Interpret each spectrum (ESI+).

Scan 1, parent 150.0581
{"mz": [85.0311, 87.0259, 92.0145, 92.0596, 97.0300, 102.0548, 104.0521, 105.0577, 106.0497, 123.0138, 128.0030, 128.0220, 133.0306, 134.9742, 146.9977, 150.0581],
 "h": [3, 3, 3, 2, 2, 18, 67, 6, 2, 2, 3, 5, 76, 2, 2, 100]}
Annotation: Best structure, with high confidence: Methionine, CSCCC(N)C(=O)O (C5H11NO2S, [M+H]+). Likely class: Carboxylic acids and derivatives. (p = 0.90). Retention 0.3 min.
Peak assignments: m/z 150.0581 C5H12NO2S+ precursor | m/z 133.0306 C5H9O2S+ | m/z 104.0521 C4H10NS+ | m/z 102.0548 C4H8NO2+
Chance of each structure for C5H11NO2S [M+H]+: Methionine, CSCCC(N)C(=O)O, p=0.90 | something else, p=0.10

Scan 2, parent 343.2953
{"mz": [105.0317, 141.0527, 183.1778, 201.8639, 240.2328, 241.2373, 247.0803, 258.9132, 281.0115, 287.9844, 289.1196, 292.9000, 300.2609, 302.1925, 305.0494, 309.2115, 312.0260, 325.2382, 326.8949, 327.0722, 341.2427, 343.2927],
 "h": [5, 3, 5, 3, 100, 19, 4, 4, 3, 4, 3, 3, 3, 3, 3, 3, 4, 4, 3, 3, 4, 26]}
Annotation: Ion formula C19H39N2O3+; adduct and structure open. Likely class: Carboxylic acids and derivatives. (p = 0.92). Retention 3.1 min.
Peak assignments: m/z 343.2927 C19H39N2O3+ precursor | m/z 240.2328 C15H30NO+

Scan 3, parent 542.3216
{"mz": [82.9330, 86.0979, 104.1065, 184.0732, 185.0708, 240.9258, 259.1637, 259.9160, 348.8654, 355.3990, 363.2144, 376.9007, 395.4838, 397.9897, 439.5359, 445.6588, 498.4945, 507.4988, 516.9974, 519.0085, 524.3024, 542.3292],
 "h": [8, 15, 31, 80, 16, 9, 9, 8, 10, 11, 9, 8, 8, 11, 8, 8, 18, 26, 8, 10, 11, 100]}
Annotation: lysophosphatidylcholine; LPC 20:5; C28H48NO7P; [M+H]+. Retention 3.8 min.
Peak assignments: m/z 184.0732 C5H15NO4P+ | m/z 104.1065 C5H14NO+

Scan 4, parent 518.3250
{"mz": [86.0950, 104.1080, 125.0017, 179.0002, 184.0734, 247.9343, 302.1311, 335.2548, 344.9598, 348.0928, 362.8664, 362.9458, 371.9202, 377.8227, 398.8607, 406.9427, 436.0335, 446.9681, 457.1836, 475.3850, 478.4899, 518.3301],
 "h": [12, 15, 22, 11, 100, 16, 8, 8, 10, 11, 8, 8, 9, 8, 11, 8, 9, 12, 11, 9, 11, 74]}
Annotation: [M+H]+ of LPC 18:3, C26H48NO7P (rule-based lipid annotation). The chain is known only by its carbons and double bonds. Retention 3.9 min.
Peak assignments: m/z 335.2548 C21H35O3+ | m/z 184.0734 C5H15NO4P+ | m/z 86.0950 C5H12N+

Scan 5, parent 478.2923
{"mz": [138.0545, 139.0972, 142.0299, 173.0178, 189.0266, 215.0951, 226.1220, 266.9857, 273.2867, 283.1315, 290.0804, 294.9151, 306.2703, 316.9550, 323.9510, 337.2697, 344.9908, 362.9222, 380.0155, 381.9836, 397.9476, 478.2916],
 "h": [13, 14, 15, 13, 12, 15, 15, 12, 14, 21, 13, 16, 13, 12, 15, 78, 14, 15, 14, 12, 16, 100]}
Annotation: LPE 18:2, C23H44NO7P, [M+H]+; lysophosphatidylethanolamine by its class-specific fragments. The chain is known only by its carbons and double bonds. Retention 4.1 min.
Peak assignments: m/z 478.2916 C23H45NO7P+ precursor | m/z 226.1220 C15H16NO+ | m/z 138.0545 C7H8NO2+

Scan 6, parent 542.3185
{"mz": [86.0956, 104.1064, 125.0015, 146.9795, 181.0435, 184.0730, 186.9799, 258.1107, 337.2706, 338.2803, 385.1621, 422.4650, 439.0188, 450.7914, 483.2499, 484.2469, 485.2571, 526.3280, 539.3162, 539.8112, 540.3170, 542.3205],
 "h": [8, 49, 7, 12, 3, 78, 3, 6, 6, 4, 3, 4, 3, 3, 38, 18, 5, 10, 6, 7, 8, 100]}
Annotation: Ion formula C26H50NNaO7P+; adduct and structure open. Likely class: Glycerophospholipids. (p = 0.97). Retention 4.2 min.
Peak assignments: m/z 542.3205 C26H50NNaO7P+ precursor | m/z 104.1064 C5H14NO+ | m/z 86.0956 C5H12N+

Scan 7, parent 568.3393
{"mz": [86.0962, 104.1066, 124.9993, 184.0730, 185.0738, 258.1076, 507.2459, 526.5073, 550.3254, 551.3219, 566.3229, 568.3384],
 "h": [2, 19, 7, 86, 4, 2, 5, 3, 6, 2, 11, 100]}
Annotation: Lipid: LPC 22:6 (C30H50NO7P, [M+H]+). The chain is known only by its carbons and double bonds. Retention 4.2 min.
Peak assignments: m/z 568.3384 C30H51NO7P+ precursor | m/z 550.3254 C30H49NO6P+ | m/z 184.0730 C5H15NO4P+ | m/z 124.9993 C2H6O4P+ | m/z 104.1066 C5H14NO+

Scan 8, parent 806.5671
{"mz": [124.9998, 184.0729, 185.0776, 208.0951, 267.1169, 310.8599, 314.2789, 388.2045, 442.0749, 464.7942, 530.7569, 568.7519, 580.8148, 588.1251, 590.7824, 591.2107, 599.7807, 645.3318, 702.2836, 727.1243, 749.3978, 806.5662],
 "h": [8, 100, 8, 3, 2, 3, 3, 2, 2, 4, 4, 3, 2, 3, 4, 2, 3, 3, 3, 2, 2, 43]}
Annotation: phosphatidylcholine; PC 38:6; C46H80NO8P; [M+H]+. Only the total of carbons and double bonds is known. Retention 5.6 min.
Peak assignments: m/z 806.5662 C46H81NO8P+ precursor | m/z 184.0729 C5H15NO4P+ | m/z 124.9998 C2H6O4P+

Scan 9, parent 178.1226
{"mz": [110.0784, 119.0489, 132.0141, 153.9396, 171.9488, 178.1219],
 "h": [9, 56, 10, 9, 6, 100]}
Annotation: Ion formula C11H16NO+; adduct and structure open. (p = 0.95). Retention 8.4 min.
Peak assignments: m/z 178.1219 C11H16NO+ precursor | m/z 119.0489 C8H7O+

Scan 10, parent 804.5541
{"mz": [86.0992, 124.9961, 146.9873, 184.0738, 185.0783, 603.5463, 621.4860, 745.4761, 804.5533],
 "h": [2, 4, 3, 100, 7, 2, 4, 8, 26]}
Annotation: [M+H]+ of PC 38:7, C46H78NO8P. (p = 0.91). Retention 9.3 min.
Peak assignments: m/z 804.5533 C46H79NO8P+ precursor | m/z 745.4761 C43H70O8P+

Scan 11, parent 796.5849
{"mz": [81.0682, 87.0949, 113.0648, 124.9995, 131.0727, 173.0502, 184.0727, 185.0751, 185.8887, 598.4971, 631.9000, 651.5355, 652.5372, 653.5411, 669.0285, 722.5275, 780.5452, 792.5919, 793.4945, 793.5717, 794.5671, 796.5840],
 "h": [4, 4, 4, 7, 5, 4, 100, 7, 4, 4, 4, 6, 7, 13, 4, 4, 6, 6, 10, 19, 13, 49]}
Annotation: Ion formula C45H83NO8P+; adduct and structure open. Likely class: Glycerophospholipids. (p = 0.99). Retention 10.4 min.
Peak assignments: m/z 796.5840 C45H83NO8P+ precursor | m/z 780.5452 C44H79NO8P+ | m/z 651.5355 C43H71O4+ | m/z 184.0727 C5H15NO4P+ | m/z 124.9995 C2H6O4P+

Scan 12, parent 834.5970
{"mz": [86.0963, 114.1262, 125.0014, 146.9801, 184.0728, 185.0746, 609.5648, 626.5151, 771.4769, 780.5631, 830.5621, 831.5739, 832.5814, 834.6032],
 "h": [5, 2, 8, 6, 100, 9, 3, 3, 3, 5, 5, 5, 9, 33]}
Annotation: [M+H]+ of PC 40:6, C48H84NO8P. (p = 0.93). Retention 10.6 min.
Peak assignments: m/z 834.6032 C48H85NO8P+ precursor | m/z 780.5631 C48H79NO5P+ | m/z 184.0728 C5H15NO4P+ | m/z 86.0963 C5H12N+

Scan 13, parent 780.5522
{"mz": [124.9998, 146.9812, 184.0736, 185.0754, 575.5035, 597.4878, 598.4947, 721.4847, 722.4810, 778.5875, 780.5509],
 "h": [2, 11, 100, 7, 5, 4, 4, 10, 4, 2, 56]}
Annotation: Ion formula C42H80NNaO8P+; adduct and structure open. Likely class: Glycerophospholipids. Another ion of the same compound would help confirm this. (p = 0.96). Retention 10.7 min.
Peak assignments: m/z 780.5509 C42H80NNaO8P+ precursor | m/z 597.4878 C39H65O4+ | m/z 146.9812 C2H5NaO4P+

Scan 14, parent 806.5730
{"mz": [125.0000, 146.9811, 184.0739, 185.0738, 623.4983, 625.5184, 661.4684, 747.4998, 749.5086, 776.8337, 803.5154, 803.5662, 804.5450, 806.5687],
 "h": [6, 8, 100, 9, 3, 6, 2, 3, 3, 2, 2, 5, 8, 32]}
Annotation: Likely formula C46H80NO8P ([M+H]+, ion C46H81NO8P+). Likely class: Glycerophospholipids. (p = 0.90). Retention 11.2 min.
Peak assignments: m/z 806.5687 C46H81NO8P+ precursor | m/z 184.0739 C12H10NO+ | m/z 125.0000 C2H6O4P+

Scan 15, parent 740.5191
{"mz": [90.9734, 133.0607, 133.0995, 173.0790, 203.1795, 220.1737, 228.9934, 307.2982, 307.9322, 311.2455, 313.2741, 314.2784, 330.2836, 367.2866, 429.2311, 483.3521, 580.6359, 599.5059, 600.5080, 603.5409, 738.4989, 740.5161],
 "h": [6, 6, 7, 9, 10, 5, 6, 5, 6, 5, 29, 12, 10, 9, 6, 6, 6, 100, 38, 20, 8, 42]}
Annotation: [M+H]+ of PE 36:4, C41H74NO8P (rule-based lipid annotation). Retention 11.4 min.
Peak assignments: m/z 740.5161 C41H75NO8P+ precursor | m/z 313.2741 C19H37O3+ | m/z 307.2982 C21H39O+ | m/z 203.1795 C15H23+ | m/z 173.0790 C8H13O4+

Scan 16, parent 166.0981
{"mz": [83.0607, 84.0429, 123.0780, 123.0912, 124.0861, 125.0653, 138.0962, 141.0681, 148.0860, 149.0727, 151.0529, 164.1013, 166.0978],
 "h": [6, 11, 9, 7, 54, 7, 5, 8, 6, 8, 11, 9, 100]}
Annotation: Likely formula C8H11N3O ([M+H]+, ion C8H12N3O+). (p = 0.94). Retention 12.2 min.
Peak assignments: m/z 166.0978 C8H12N3O+ precursor | m/z 148.0860 C8H10N3+ | m/z 124.0861 C6H10N3+ | m/z 123.0912 C7H11N2+ | m/z 123.0780 C6H9N3+• | m/z 84.0429 C4H6NO+ | m/z 83.0607 C4H7N2+
Chance of each structure for C8H11N3O [M+H]+: CC(=O)Nc1cnc(C)nc1C (in silico), p=0.07 | N-(2,5-dimethylpyrimidin-4-yl)acetamide, CC(=O)Nc1nc(C)ncc1C (in silico), p=0.07 | N-(4,6-dimethylpyrimidin-2-yl)acetamide, CC(=O)Nc1nc(C)cc(C)n1, p=0.06 | 1-(4,6-dimethyl-1,3,5-triazin-2-yl)propan-2-one, CC(=O)Cc1nc(C)nc(C)n1, p=0.06 | N-(2,6-dimethylpyrimidin-4-yl)acetamide, CC(=O)Nc1cc(C)nc(C)n1 (in silico), p=0.03 | something else, p=0.71

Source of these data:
Source: Mus musculus
MS platform: Bruker impact HD (Q-TOF)
Time: embryonic day 15.5
Title: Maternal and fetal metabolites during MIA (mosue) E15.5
